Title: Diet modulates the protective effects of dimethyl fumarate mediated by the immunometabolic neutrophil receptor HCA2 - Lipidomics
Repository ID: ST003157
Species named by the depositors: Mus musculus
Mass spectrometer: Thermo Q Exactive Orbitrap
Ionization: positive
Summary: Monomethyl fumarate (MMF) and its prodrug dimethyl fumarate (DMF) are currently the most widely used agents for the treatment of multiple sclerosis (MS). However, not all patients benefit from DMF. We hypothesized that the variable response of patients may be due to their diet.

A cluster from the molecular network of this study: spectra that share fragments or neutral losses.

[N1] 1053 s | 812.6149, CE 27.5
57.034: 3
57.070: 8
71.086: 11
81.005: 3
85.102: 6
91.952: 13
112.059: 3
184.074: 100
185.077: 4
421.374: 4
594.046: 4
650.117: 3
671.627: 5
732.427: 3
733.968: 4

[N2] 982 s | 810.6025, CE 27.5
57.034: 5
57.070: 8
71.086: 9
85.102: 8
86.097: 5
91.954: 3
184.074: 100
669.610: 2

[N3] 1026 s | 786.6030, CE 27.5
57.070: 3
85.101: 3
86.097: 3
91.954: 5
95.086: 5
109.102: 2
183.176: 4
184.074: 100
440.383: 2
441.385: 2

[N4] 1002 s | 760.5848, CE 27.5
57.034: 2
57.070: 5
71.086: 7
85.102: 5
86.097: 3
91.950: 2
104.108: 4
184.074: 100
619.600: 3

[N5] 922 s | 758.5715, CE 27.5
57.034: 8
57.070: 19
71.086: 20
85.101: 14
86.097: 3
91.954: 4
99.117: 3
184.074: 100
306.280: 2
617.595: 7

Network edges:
N2 - N4: 50.018 (+C4H2)
N2 - N5: 52.031 (+C4H4)
N1 - N2: 2.012 (+H2)
N2 - N3: 23.999 (+C2)

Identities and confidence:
N2: [M+H]+ of PC 38:4, C46H84NO8P (rule-based lipid annotation).
N4: [M+H]+ of PC 34:1, C42H82NO8P (rule-based lipid annotation). Only the total of carbons and double bonds is known.
N5: PC 34:2, C42H80NO8P, [M+H]+; phosphatidylcholine by its class-specific fragments.
N1: PC 38:3, C46H86NO8P, [M+H]+; phosphatidylcholine by its class-specific fragments. Sum composition; the individual chains are not resolved.
N3: Lipid: PC 36:2 (C44H84NO8P, [M+H]+).
